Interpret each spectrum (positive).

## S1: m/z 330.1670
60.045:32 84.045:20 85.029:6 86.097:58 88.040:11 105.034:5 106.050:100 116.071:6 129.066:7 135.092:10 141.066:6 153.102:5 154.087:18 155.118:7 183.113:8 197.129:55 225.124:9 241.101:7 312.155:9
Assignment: Ion formula C14H24N3O6+; adduct and structure open. Class: Carboxylic acids and derivatives. Retention time: 1.4 min.
Possible structures (probability): 0.12 Glu-Leu-Ser, CC(C)CC(NC(=O)C(N)CCC(=O)O)C(=O)NC(CO)C(=O)O as [M+H-H2O]+ | 0.07 CC(C)CC(NC(=O)C1CCC(=O)N1)C(=O)NC(CO)C(=O)O as [M+H]+ (in silico) | 0.04 Glu-Ile-Ser, CCC(C)C(NC(=O)C(N)CCC(=O)O)C(=O)NC(CO)C(=O)O as [M+H-H2O]+ | 0.77 something else
Fragment ions: 60.045 = C2H6NO+ | 84.045 = C4H6NO+ | 85.029 = C4H5O2+ | 86.097 = C5H12N+ | 88.040 = C3H6NO2+ | 105.034 = C7H5O+ | 106.050 = C3H8NO3+ | 116.071 = C5H10NO2+ | 129.066 = C5H9N2O2+ | 135.092 = C8H11N2+ (C6H13NO6 lost) | 141.066 = C6H9N2O2+ (C8H15NO4 lost) | 153.102 = C8H13N2O+ (C6H11NO5 lost) | 154.087 = C8H12NO2+ (C6H12N2O4 lost) | 155.118 = C8H15N2O+ (C6H9NO5 lost) | 183.113 = C9H15N2O2+ (C5H9NO4 lost) | 197.129 = C10H17N2O2+ (C4H7NO4 lost) | 225.124 = C11H17N2O3+ (C3H7NO3 lost) | 312.155 = C14H22N3O5+ (H2O lost)

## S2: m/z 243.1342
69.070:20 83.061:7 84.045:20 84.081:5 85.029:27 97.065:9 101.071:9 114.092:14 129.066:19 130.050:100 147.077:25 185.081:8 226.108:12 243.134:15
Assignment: Ion formula C11H19N2O4+; adduct and structure open. Class: Carboxylic acids and derivatives. Retention time: 1.4 min.
Fragment ions: 69.070 = C5H9+ (C6H10N2O4 lost) | 83.061 = C4H7N2+ (C7H12O4 lost) | 84.045 = C4H6NO+ (C7H13NO3 lost) | 84.081 = C5H10N+ (C6H9NO4 lost) | 85.029 = C4H5O2+ (C7H14N2O2 lost) | 97.065 = C6H9O+ (C5H10N2O3 lost) | 101.071 = C4H9N2O+ (C7H10O3 lost) | 114.092 = C6H12NO+ (C5H7NO3 lost) | 129.066 = C5H9N2O2+ (C6H10O2 lost) | 130.050 = C5H8NO3+ (C6H11NO lost) | 147.077 = C5H11N2O3+ (C6H8O lost) | 185.081 = C9H13O4+ (C2H6N2 lost) | 226.108 = C11H16NO4+ (NH3 lost) | 243.134 = C11H19N2O4+ (precursor)

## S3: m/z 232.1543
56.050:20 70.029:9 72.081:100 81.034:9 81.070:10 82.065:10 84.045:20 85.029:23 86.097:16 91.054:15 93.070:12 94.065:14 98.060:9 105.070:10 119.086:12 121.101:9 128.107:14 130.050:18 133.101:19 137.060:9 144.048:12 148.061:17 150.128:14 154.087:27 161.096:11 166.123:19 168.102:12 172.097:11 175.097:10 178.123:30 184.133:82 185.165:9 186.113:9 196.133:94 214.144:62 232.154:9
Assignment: Ion formula C11H22NO4+; adduct and structure open. Retention time: 1.4 min.
Fragment ions: 56.050 = C3H6N+ (C8H16O4 lost) | 70.029 = C3H4NO+ (C8H18O3 lost) | 72.081 = C4H10N+ (C7H12O4 lost) | 81.034 = C5H5O+ (C6H17NO3 lost) | 81.070 = C6H9+ (C5H13NO4 lost) | 82.065 = C5H8N+ (C6H14O4 lost) | 84.045 = C4H6NO+ (C7H16O3 lost) | 85.029 = C4H5O2+ (C7H17NO2 lost) | 86.097 = C5H12N+ (C6H10O4 lost) | 91.054 = C7H7+ (C4H15NO4 lost) | 93.070 = C7H9+ (C4H13NO4 lost) | 94.065 = C6H8N+ (C5H14O4 lost) | 98.060 = C5H8NO+ (C6H14O3 lost) | 105.070 = C8H9+ (C3H13NO4 lost) | 119.086 = C9H11+ (C2H11NO4 lost) | 121.101 = C9H13+ (C2H9NO4 lost) | 128.107 = C7H14NO+ (C4H8O3 lost) | 130.050 = C5H8NO3+ (C6H14O lost) | 133.101 = C10H13+ (CH9NO4 lost) | 137.060 = C8H9O2+ (C3H13NO2 lost) | 148.061 = C5H10NO4+ (C6H12 lost) | 150.128 = C10H16N+ (CH6O4 lost) | 154.087 = C8H12NO2+ (C3H10O2 lost) | 161.096 = C11H13O+ (H9NO3 lost) | 166.123 = C10H16NO+ (CH6O3 lost) | 168.102 = C9H14NO2+ (C2H8O2 lost) | 172.097 = C8H14NO3+ (C3H8O lost) | 175.097 = C8H15O4+ (C3H7N lost) | 178.123 = C11H16NO+ (3 H2O lost) | 184.133 = C10H18NO2+ (CH4O2 lost) | 186.113 = C9H16NO3+ (C2H6O lost) | 196.133 = C11H18NO2+ (2 H2O lost) | 214.144 = C11H20NO3+ (H2O lost) | 232.154 = C11H22NO4+ (precursor)

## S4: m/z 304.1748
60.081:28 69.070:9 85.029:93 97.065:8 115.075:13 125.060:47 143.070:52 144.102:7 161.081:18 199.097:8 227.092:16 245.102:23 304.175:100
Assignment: CAR 7:1;O2, C14H25NO6, [M+H]+; acylcarnitine by its class-specific fragments. Retention time: 1.5 min.
Fragment ions: 60.081 = C3H10N+ | 69.070 = C5H9+ | 85.029 = C4H5O2+ | 97.065 = C6H9O+ | 115.075 = C6H11O2+ (C8H15NO4 lost) | 125.060 = C7H9O2+ (C7H17NO4 lost) | 143.070 = C7H11O3+ (C7H15NO3 lost) | 144.102 = C7H14NO2+ (C7H12O4 lost) | 161.081 = C7H13O4+ (C7H13NO2 lost) | 199.097 = C10H15O4+ (C4H11NO2 lost) | 227.092 = C11H15O5+ (C3H11NO lost) | 245.102 = C11H17O6+ (C3H9N lost) | 304.175 = C14H26NO6+ (precursor)

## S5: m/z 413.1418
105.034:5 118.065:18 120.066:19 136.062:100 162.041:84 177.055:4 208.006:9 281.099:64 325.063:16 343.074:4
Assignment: Level 3: C15H20N6O8 | [M+H]+ | N6-Threonylcarbamoyladenosine or isomer | CC(O)C(NC(=O)Nc1ncnc2c1ncn2C1OC(CO)C(O)C1O)C(=O)O. Retention time: 1.5 min.
Fragment ions: 120.066 = C4H10NO3+ | 136.062 = C5H6N5+ | 162.041 = C6H4N5O+

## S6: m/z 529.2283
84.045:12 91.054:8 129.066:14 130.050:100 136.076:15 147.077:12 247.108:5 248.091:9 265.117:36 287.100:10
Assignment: Ion formula C26H33N4O8+; adduct and structure open. Class: Carboxylic acids and derivatives. Retention time: 1.5 min.
Possible structures for C13H16N2O4 [2M+H]+ (probability): 0.30 Phenylacetylglutamine, NC(=O)CCC(NC(=O)Cc1ccccc1)C(=O)O | 0.70 something else
Fragment ions: 84.045 = C4H6NO+ | 91.054 = C7H7+ | 129.066 = C5H9N2O2+ | 130.050 = C5H8NO3+ | 136.076 = C8H10NO+ | 147.077 = C5H11N2O3+ | 247.108 = C13H15N2O3+ | 248.091 = C13H14NO4+ | 265.117 = C13H17N2O4+ | 287.100 = C10H15N4O6+

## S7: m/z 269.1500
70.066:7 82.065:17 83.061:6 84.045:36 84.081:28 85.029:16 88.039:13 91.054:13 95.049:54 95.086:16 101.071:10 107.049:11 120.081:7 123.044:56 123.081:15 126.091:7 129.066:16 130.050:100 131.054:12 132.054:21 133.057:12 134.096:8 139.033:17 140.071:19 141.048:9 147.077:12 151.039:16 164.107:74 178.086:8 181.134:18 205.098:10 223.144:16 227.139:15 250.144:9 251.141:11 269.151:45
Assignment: C13H21N2O4+; most likely C13H20N2O4 as [M+H]+. No structure assigned. Retention time: 1.5 min.
Fragment ions: 70.066 = C4H8N+ (C9H13NO4 lost) | 82.065 = C5H8N+ (C8H13NO4 lost) | 83.061 = C4H7N2+ (C9H14O4 lost) | 84.045 = C4H6NO+ (C9H15NO3 lost) | 84.081 = C5H10N+ (C8H11NO4 lost) | 85.029 = C4H5O2+ (C9H16N2O2 lost) | 88.039 = C3H6NO2+ (C10H15NO2 lost) | 91.054 = C7H7+ (C6H14N2O4 lost) | 95.049 = C6H7O+ (C7H14N2O3 lost) | 95.086 = C7H11+ (C6H10N2O4 lost) | 101.071 = C4H9N2O+ (C9H12O3 lost) | 107.049 = C7H7O+ (C6H14N2O3 lost) | 120.081 = C8H10N+ (C5H11NO4 lost) | 123.044 = C7H7O2+ (C6H14N2O2 lost) | 123.081 = C8H11O+ (C5H10N2O3 lost) | 126.091 = C7H12NO+ (C6H9NO3 lost) | 129.066 = C5H9N2O2+ (C8H12O2 lost) | 130.050 = C5H8NO3+ (C8H13NO lost) | 134.096 = C9H12N+ (C4H9NO4 lost) | 140.071 = C7H10NO2+ (C6H11NO2 lost) | 147.077 = C5H11N2O3+ (C8H10O lost) | 151.039 = C8H7O3+ (C5H14N2O lost) | 164.107 = C10H14NO+ (C3H7NO3 lost) | 178.086 = C10H12NO2+ (C3H9NO2 lost) | 181.134 = C10H17N2O+ (C3H4O3 lost) | 205.098 = C11H13N2O2+ (C2H8O2 lost) | 223.144 = C12H19N2O2+ (CH2O2 lost) | 227.139 = C11H19N2O3+ (C2H2O lost) | 269.151 = C13H21N2O4+ (precursor)

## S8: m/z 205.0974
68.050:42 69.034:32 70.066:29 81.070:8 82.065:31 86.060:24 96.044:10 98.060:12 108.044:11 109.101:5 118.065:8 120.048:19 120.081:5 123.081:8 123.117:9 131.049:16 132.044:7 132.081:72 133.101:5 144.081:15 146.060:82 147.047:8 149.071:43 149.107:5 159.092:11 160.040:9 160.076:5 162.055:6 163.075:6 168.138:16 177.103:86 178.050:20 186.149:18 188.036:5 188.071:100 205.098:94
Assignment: C11H13N2O2+; most likely C11H12N2O2 as [M+H]+. No structure assigned. Retention time: 1.6 min.
Possible structures for C11H12N2O2 [M+H]+ (probability): 0.17 Tryptophan, NC(Cc1c[nH]c2ccccc12)C(=O)O | 0.06 2-(1H-indol-3-ylmethylamino)acetic acid, O=C(O)CNCc1c[nH]c2ccccc12 | 0.77 something else
Fragment ions: 68.050 = C4H6N+ (C7H7NO2 lost) | 69.034 = C4H5O+ (C7H8N2O lost) | 70.066 = C4H8N+ (C7H5NO2 lost) | 81.070 = C6H9+ (C5H4N2O2 lost) | 82.065 = C5H8N+ (C6H5NO2 lost) | 86.060 = C4H8NO+ (C7H5NO lost) | 96.044 = C5H6NO+ (C6H7NO lost) | 98.060 = C5H8NO+ (C6H5NO lost) | 108.044 = C6H6NO+ (C5H7NO lost) | 109.101 = C8H13+ (C3N2O2 lost) | 118.065 = C8H8N+ (C3H5NO2 lost) | 120.081 = C8H10N+ (C3H3NO2 lost) | 123.081 = C8H11O+ (C3H2N2O lost) | 131.049 = C9H7O+ (C2H6N2O lost) | 132.044 = C8H6NO+ (C3H7NO lost) | 132.081 = C9H10N+ (C2H3NO2 lost) | 133.101 = C10H13+ (CN2O2 lost) | 144.081 = C10H10N+ (CH3NO2 lost) | 146.060 = C9H8NO+ (C2H5NO lost) | 149.071 = C8H9N2O+ (C3H4O lost) | 149.107 = C9H13N2+ (C2O2 lost) | 159.092 = C10H11N2+ (CH2O2 lost) | 160.040 = C9H6NO2+ (C2H7N lost) | 160.076 = C10H10NO+ (CH3NO lost) | 162.055 = C9H8NO2+ (C2H5N lost) | 163.075 = C10H11O2+ (CH2N2 lost) | 177.103 = C10H13N2O+ (CO lost) | 188.071 = C11H10NO2+ (NH3 lost) | 205.098 = C11H13N2O2+ (precursor)

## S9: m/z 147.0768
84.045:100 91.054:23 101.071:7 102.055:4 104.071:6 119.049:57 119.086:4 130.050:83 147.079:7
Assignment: Ion formula C5H11N2O3+; adduct and structure open. Class: Carboxylic acids and derivatives. Retention time: 1.6 min.
Fragment ions: 84.045 = C4H6NO+ (CH5NO2 lost) | 101.071 = C4H9N2O+ (CH2O2 lost) | 102.055 = C4H8NO2+ (CH3NO lost) | 104.071 = C4H10NO2+ (HNCO lost) | 130.050 = C5H8NO3+ (NH3 lost)

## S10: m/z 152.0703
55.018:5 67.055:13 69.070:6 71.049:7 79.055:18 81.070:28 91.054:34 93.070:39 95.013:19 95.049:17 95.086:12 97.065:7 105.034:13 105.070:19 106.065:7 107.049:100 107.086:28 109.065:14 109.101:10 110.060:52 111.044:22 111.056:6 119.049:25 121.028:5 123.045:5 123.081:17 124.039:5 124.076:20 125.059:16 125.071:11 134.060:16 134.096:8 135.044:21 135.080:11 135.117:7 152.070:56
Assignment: Ion formula C8H10NO2+; adduct and structure open. Retention time: 1.6 min.
Fragment ions: 55.018 = C3H3O+ (C5H7NO lost) | 67.055 = C5H7+ (C3H3NO2 lost) | 69.070 = C5H9+ (C3HNO2 lost) | 71.049 = C4H7O+ (C4H3NO lost) | 79.055 = C6H7+ (C2H3NO2 lost) | 81.070 = C6H9+ (C2HNO2 lost) | 91.054 = C7H7+ (CH3NO2 lost) | 93.070 = C7H9+ (CHNO2 lost) | 95.013 = C5H3O2+ (C3H7N lost) | 95.049 = C6H7O+ (C2H3NO lost) | 97.065 = C6H9O+ (C2HNO lost) | 105.034 = C7H5O+ (CH5NO lost) | 106.065 = C7H8N+ (CH2O2 lost) | 107.049 = C7H7O+ (CH3NO lost) | 109.065 = C7H9O+ (HNCO lost) | 110.060 = C6H8NO+ (C2H2O lost) | 111.044 = C6H7O2+ (C2H3N lost) | 121.028 = C7H5O2+ (CH5N lost) | 123.045 = C7H7O2+ (CH3N lost) | 124.039 = C6H6NO2+ (C2H4 lost) | 124.076 = C7H10NO+ (CO lost) | 125.059 = C7H9O2+ (HCN lost) | 134.060 = C8H8NO+ (H2O lost) | 135.044 = C8H7O2+ (NH3 lost) | 152.070 = C8H10NO2+ (precursor)

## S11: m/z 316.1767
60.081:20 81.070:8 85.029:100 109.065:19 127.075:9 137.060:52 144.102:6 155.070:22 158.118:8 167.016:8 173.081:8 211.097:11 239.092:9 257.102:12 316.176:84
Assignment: Level 3: CAR 8:2;O2 | C15H25NO6 | [M+H]+. Retention time: 1.7 min.
Fragment ions: 60.081 = C3H10N+ | 81.070 = C6H9+ | 85.029 = C4H5O2+ | 109.065 = C7H9O+ | 127.075 = C7H11O2+ (C8H15NO4 lost) | 137.060 = C8H9O2+ (C7H17NO4 lost) | 144.102 = C7H14NO2+ (C8H12O4 lost) | 155.070 = C8H11O3+ (C7H15NO3 lost) | 158.118 = C8H16NO2+ (C7H10O4 lost) | 173.081 = C8H13O4+ (C7H13NO2 lost) | 211.097 = C11H15O4+ (C4H11NO2 lost) | 239.092 = C12H15O5+ (C3H11NO lost) | 257.102 = C12H17O6+ (C3H9N lost) | 316.176 = C15H26NO6+ (precursor)

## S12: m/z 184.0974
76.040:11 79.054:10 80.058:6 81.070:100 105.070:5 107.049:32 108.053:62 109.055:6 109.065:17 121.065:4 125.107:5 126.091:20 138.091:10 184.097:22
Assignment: C9H14NO3+; most likely C9H13NO3 as [M+H]+. No structure assigned. Retention time: 1.7 min.
Possible structures for C9H13NO3 [M+H]+ (probability): 0.17 2-(hept-6-ynoylamino)acetic acid, C#CCCCCC(=O)NCC(=O)O (in silico) | 0.83 something else
Fragment ions: 76.040 = C2H6NO2+ (C7H8O lost) | 79.054 = C6H7+ (C3H7NO3 lost) | 81.070 = C6H9+ (C3H5NO3 lost) | 105.070 = C8H9+ (CH5NO3 lost) | 107.049 = C7H7O+ (C2H7NO2 lost) | 109.065 = C7H9O+ (C2H5NO2 lost) | 121.065 = C8H9O+ (CH5NO2 lost) | 126.091 = C7H12NO+ (C2H2O2 lost) | 138.091 = C8H12NO+ (CH2O2 lost) | 184.097 = C9H14NO3+ (precursor)

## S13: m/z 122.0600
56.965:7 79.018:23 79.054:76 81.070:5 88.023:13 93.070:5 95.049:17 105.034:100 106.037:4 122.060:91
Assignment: Ion formula C7H8NO+; adduct and structure open. Retention time: 1.7 min.
Fragment ions: 79.018 = C5H3O+ (C2H5N lost) | 79.054 = C6H7+ (HNCO lost) | 95.049 = C6H7O+ (HCN lost) | 105.034 = C7H5O+ (NH3 lost) | 122.060 = C7H8NO+ (precursor)

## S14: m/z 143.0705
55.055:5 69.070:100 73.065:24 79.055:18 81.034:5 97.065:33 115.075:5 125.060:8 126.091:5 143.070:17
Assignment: Ion formula C7H11O3+; adduct and structure open. Retention time: 1.7 min.
Fragment ions: 55.055 = C4H7+ (C3H4O3 lost) | 69.070 = C5H9+ (C2H2O3 lost) | 73.065 = C4H9O+ (C3H2O2 lost) | 79.055 = C6H7+ (CH2O2 + H2O lost) | 81.034 = C5H5O+ (C2H6O2 lost) | 97.065 = C6H9O+ (CH2O2 lost) | 115.075 = C6H11O2+ (CO lost) | 125.060 = C7H9O2+ (H2O lost) | 143.070 = C7H11O3+ (precursor)

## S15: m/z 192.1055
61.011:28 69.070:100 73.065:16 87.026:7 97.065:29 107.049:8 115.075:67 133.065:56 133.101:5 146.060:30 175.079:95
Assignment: Ion formula C8H18NO2S+; adduct and structure open. Retention time: 1.8 min.
Fragment ions: 61.011 = C2H5S+ (C6H13NO2 lost) | 69.070 = C5H9+ (C3H9NO2S lost) | 73.065 = C4H9O+ (C4H9NOS lost) | 87.026 = C4H7S+ (C4H11NO2 lost) | 97.065 = C6H9O+ (C2H9NOS lost) | 115.075 = C6H11O2+ (C2H7NS lost) | 175.079 = C8H15O2S+ (NH3 lost)

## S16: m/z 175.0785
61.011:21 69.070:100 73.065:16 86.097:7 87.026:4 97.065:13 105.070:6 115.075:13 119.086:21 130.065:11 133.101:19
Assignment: Ion formula C8H15O2S+; adduct and structure open. Retention time: 1.8 min.
Fragment ions: 61.011 = C2H5S+ (C6H10O2 lost) | 69.070 = C5H9+ (C3H6O2S lost) | 73.065 = C4H9O+ (C4H6OS lost) | 87.026 = C4H7S+ (C4H8O2 lost) | 97.065 = C6H9O+ (C2H6OS lost) | 105.070 = C8H9+ (H6O2S lost) | 115.075 = C6H11O2+ (C2H4S lost)

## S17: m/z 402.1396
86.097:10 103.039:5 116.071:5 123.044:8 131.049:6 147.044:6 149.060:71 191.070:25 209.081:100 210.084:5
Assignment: Ion formula C17H24NO10+; adduct and structure open. Retention time: 1.8 min.
Fragment ions: 103.039 = C4H7O3+ | 123.044 = C7H7O2+ | 131.049 = C9H7O+ | 147.044 = C9H7O2+ | 149.060 = C9H9O2+ | 191.070 = C11H11O3+ | 209.081 = C11H13O4+ (C6H11NO6 lost)

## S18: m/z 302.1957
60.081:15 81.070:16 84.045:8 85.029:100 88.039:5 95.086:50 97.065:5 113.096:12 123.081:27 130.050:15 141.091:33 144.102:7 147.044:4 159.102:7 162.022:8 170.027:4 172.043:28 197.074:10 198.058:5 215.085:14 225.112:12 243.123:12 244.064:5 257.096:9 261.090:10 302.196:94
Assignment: CAR 8:1;O, C15H27NO5, [M+H]+; acylcarnitine by its class-specific fragments. Only the carbons, unsaturation and extra oxygens of the chain are known. Retention time: 1.8 min.
Fragment ions: 60.081 = C3H10N+ | 81.070 = C6H9+ | 84.045 = C4H6NO+ | 85.029 = C4H5O2+ | 88.039 = C3H6NO2+ | 95.086 = C7H11+ | 97.065 = C6H9O+ | 113.096 = C7H13O+ (C8H15NO4 lost) | 123.081 = C8H11O+ (C7H17NO4 lost) | 130.050 = C5H8NO3+ (C10H20O2 lost) | 141.091 = C8H13O2+ (C7H15NO3 lost) | 144.102 = C7H14NO2+ (C8H14O3 lost) | 147.044 = C9H7O2+ (C6H21NO3 lost) | 159.102 = C8H15O3+ (C7H13NO2 lost) | 225.112 = C12H17O4+ (C3H11NO lost) | 243.123 = C12H19O5+ (C3H9N lost) | 302.196 = C15H28NO5+ (precursor)

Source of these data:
Organism: Homo sapiens
MS platform: Q Exactive
Preparation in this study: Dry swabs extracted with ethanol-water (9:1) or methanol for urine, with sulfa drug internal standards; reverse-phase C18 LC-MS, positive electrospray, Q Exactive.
Clinical group: healthy
Extract: methanol
Material: urine
Method: C18 positive ESI, Q Exactive
Study: Amerindians UrbanizationGradient
